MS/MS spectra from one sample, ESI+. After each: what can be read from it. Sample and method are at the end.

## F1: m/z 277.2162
57.0708 [90] = C4H9+, 91.9280 [5], 91.9339 [11], 93.0705 [5] = C7H9+ (loss of C11H20O2), 121.0652 [18] = C8H9O+ (loss of C10H20O), 121.1011 [5] = C9H13+ (loss of C9H16O2)
147.0803 [5] = C10H11O+ (loss of C8H18O), 149.0963 [5] = C10H13O+ (loss of C8H16O), 150.0681 [16], 157.0493 [7], 159.1170 [5] = C12H15+ (loss of C6H14O2), 165.0913 [4] = C10H13O2+ (loss of C8H16)
233.1898 [35] = C16H25O+ (loss of C2H4O), 277.2163 [100] = precursor
Interpretation: Ion formula C18H29O2+; adduct and structure open. Possibly formed in the source. Elutes at 3.0 min.

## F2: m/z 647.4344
57.0708 [46] = C4H9+, 87.0447 [23] = C4H7O2+, 89.0604 [100] = C4H9O2+, 121.0651 [24] = C8H9O+, 131.0709 [8] = C6H11O3+, 133.0862 [62] = C6H13O3+
147.0808 [14] = C10H11O+, 165.0909 [14] = C10H13O2+, 175.0972 [6] = C8H15O4+, 177.1124 [22] = C8H17O4+, 233.1903 [21] = C16H25O+, 277.2160 [34] = C18H29O2+
321.2432 [8] = C20H33O3+, 647.4333 [15] = precursor
Interpretation: C34H63O11+; most likely C34H62O11 as [M+H]+. No structure assigned. Elutes at 2.7 min.
Structure candidates for C34H62O11 [M+H]+, most likely first: Oxtoxynol-10, CC(C)(C)CC(C)(C)c1ccc(OCCOCCOCCOCCOCCOCCOCCOCCOCCOCCO)cc1 46%; other 54%

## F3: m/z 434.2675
57.0708 [22] = C4H9+, 89.0604 [62], 133.0862 [21], 155.0259 [28] = C8H8ClO+, 177.1128 [5], 183.0574 [9] = C10H12ClO+
199.0525 [8] = C10H12ClO2+, 267.1511 [75], 268.1540 [5], 305.1151 [31] = C14H22ClO5+ (loss of C8H19N), 311.1776 [12], 417.2406 [100] = C22H38ClO5+ (loss of NH3)
418.2444 [12], 434.2680 [6] = precursor
Interpretation: C22H41ClNO5+; most likely C22H37ClO5 as [M+NH4]+. No structure assigned. Elutes at 3.2 min.
Structure candidates for C22H37ClO5 [M+NH4]+, most likely first: CC(C)(C)CC(C)(C)c1ccc(OCCOCCOCCOCCO)c(Cl)c1 (in silico) 22%; other 78%

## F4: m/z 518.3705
57.0708 [51] = C4H9+, 87.0448 [12] = C4H7O2+, 89.0604 [100], 121.0651 [40] = C8H9O+, 133.0863 [52], 165.0912 [15] = C10H13O2+
177.1125 [15], 184.0736 [21], 219.1749 [20] = C15H23O+, 263.2007 [25] = C17H27O2+, 403.2332 [14] = C20H35O8+ (loss of C7H17N), 501.3428 [69] = C27H49O8+ (loss of NH3)
502.3462 [10], 518.3710 [32] = precursor
Interpretation: C27H52NO8+; most likely C27H48O8 as [M+NH4]+. No structure assigned. Class: Benzene and substituted derivatives. Elutes at 2.7 min.

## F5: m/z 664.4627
57.0708 [40] = C4H9+, 87.0448 [17] = C4H7O2+, 89.0604 [100] = C4H9O2+, 121.0652 [21] = C8H9O+, 131.0705 [6] = C6H11O3+, 133.0862 [49] = C6H13O3+
147.0807 [13] = C10H11O+, 165.0915 [10] = C10H13O2+, 177.1127 [15] = C8H17O4+, 233.1901 [29], 277.2166 [29] = C18H29O2+, 647.4366 [34] = C34H63O11+ (loss of NH3)
648.4410 [7], 664.4636 [66] = precursor
Interpretation: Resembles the [M+NH4]+ spectrum of Nonoxynol-9 (CCCCCCCCCc1ccc(OCCOCCOCCOCCOCCOCCOCCOCCOCCO)cc1, m/z 634.4525); the precursor differs by +CH2O. (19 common, 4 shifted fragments) Ion C34H66NO11+, neutral C34H62O11. The scaffold is a hypothesis. Elutes at 2.7 min.

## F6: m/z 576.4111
57.0707 [35] = C4H9+, 87.0447 [14] = C4H7O2+, 89.0603 [100] = C4H9O2+, 121.0651 [33] = C8H9O+, 133.0861 [50] = C6H13O3+, 147.0805 [13] = C10H11O+
165.0911 [17] = C10H13O2+, 177.1125 [12] = C8H17O4+, 233.1900 [31] = C16H25O+, 277.2163 [31] = C18H29O2+, 447.2588 [12], 559.3844 [53] = C30H55O9+ (loss of NH3)
560.3871 [8], 576.4108 [54] = precursor
Interpretation: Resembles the [M+NH4]+ spectrum of Nonoxynol-9 (CCCCCCCCCc1ccc(OCCOCCOCCOCCOCCOCCOCCOCCOCCO)cc1, m/z 634.4525); the precursor differs by -C3H6O. (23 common, 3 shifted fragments) So [M+NH4]+ of C30H54O9. The scaffold is a hypothesis. Elutes at 2.7 min.

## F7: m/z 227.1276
84.9604 [9], 89.0603 [26] = C4H9O2+ (loss of C8H10O2), 91.0548 [9] = C7H7+ (loss of C5H12O4), 93.0705 [29] = C7H9+ (loss of C5H10O4), 95.0498 [10] = C6H7O+ (loss of C6H12O3), 103.0548 [6] = C8H7+ (loss of C4H12O4)
105.0452 [3], 121.0651 [100] = C8H9O+ (loss of C4H10O3), 122.0684 [3], 133.0861 [4], 165.0911 [13] = C10H13O2+ (loss of C2H6O2), 184.0997 [5]
Interpretation: Ion formula C12H19O4+; adduct and structure open. Possibly formed in the source. Elutes at 3.1 min.

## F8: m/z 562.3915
57.0708 [48] = C4H9+, 87.0448 [13] = C4H7O2+, 89.0604 [100] = C4H9O2+, 121.0651 [28] = C8H9O+, 133.0862 [49] = C6H13O3+, 147.0806 [11] = C10H11O+
165.0912 [16] = C10H13O2+, 177.1123 [16] = C8H17O4+, 219.1749 [23] = C15H23O+, 263.2002 [32] = C17H27O2+, 447.2574 [8] = C22H39O9+ (loss of C7H17N), 545.3690 [68] = C29H53O9+ (loss of NH3)
546.3712 [7], 562.3953 [49] = precursor
Interpretation: C29H56NO9+; most likely C29H52O9 as [M+NH4]+. No structure assigned. Elutes at 2.6 min.

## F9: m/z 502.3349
57.0708 [35] = C4H9+, 87.0447 [54] = C4H7O2+, 88.1127 [28], 89.0603 [20] = C4H9O2+, 103.0395 [100] = C4H7O3+, 121.0650 [35] = C8H9O+
131.0706 [31] = C6H11O3+, 135.0807 [21] = C9H11O+, 165.0913 [20] = C10H13O2+, 241.1436 [17] = C13H21O4+, 277.2168 [16] = C18H29O2+, 373.1859 [60] = C18H29O8+ (loss of C8H19N)
485.3111 [16] = C26H45O8+ (loss of NH3), 502.3383 [56] = precursor
Interpretation: Ion formula C26H48NO8+; adduct and structure open. Elutes at 2.6 min.

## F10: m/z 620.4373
57.0708 [44] = C4H9+, 87.0446 [18] = C4H7O2+, 89.0604 [100] = C4H9O2+, 121.0651 [29] = C8H9O+, 133.0863 [58] = C6H13O3+, 147.0807 [11] = C10H11O+
165.0912 [15] = C10H13O2+, 177.1122 [14] = C8H17O4+, 233.1904 [29] = C16H25O+, 277.2162 [33] = C18H29O2+, 491.2860 [9] = C24H43O10+ (loss of C8H19N), 603.4114 [50] = C32H59O10+ (loss of NH3)
604.4160 [13], 620.4377 [81] = precursor
Interpretation: Level 3: related to the [M+NH4]+ ion of Nonoxynol-9, CCCCCCCCCc1ccc(OCCOCCOCCOCCOCCOCCOCCOCCOCCO)cc1, with -CH2 (-14.0157 Da). 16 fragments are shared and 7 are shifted. Formula C32H58O10, [M+NH4]+. Most simply one CH2 fewer (demethylated form or lower homolog), position undetermined. The scaffold is a hypothesis. Elutes at 3.1 min.

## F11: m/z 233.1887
57.0707 [34] = C4H9+ (loss of C12H16O), 91.0548 [4] = C7H7+ (loss of C9H18O), 91.9306 [4], 107.0861 [4] = C8H11+ (loss of C8H14O), 118.0778 [7], 135.0807 [5] = C9H11O+ (loss of C7H14)
135.1165 [4] = C10H15+ (loss of C6H10O), 150.0675 [24], 159.1167 [11] = C12H15+ (loss of C4H10O), 162.0543 [4], 163.1120 [4] = C11H15O+ (loss of C5H10), 173.0371 [4]
177.1270 [11] = C12H17O+ (loss of C4H8), 233.1901 [100] = precursor
Interpretation: Ion formula C16H25O+; adduct and structure open. Elutes at 2.9 min.

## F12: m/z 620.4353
57.0708 [35] = C4H9+, 87.0447 [17] = C4H7O2+, 89.0604 [100] = C4H9O2+, 121.0652 [27] = C8H9O+, 133.0862 [50] = C6H13O3+, 147.0806 [14] = C10H11O+
165.0912 [13] = C10H13O2+, 177.1127 [14] = C8H17O4+, 233.1901 [30] = C16H25O+, 277.2165 [30] = C18H29O2+, 491.2854 [9] = C24H43O10+ (loss of C8H19N), 603.4112 [46] = C32H59O10+ (loss of NH3)
604.4130 [10], 620.4374 [69] = precursor
Interpretation: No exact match. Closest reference: Nonoxynol-9, CCCCCCCCCc1ccc(OCCOCCOCCOCCOCCOCCOCCOCCOCCO)cc1 ([M+NH4]+ 634.4525), shifted by -14.0157 (-CH2). 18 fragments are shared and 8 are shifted. That gives C32H58O10 ([M+NH4]+). Reads as one CH2 fewer (demethylated form or lower homolog). Treat the relationship as a lead only. Elutes at 2.7 min.

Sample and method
Source: Homo sapiens
Mass spectrometer: Q-Exactive
Preparation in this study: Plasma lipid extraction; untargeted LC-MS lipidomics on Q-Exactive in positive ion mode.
Method: positive mode LC-MS, Q-Exactive
Clinical group: early-stage lung cancer
Material: plasma
Data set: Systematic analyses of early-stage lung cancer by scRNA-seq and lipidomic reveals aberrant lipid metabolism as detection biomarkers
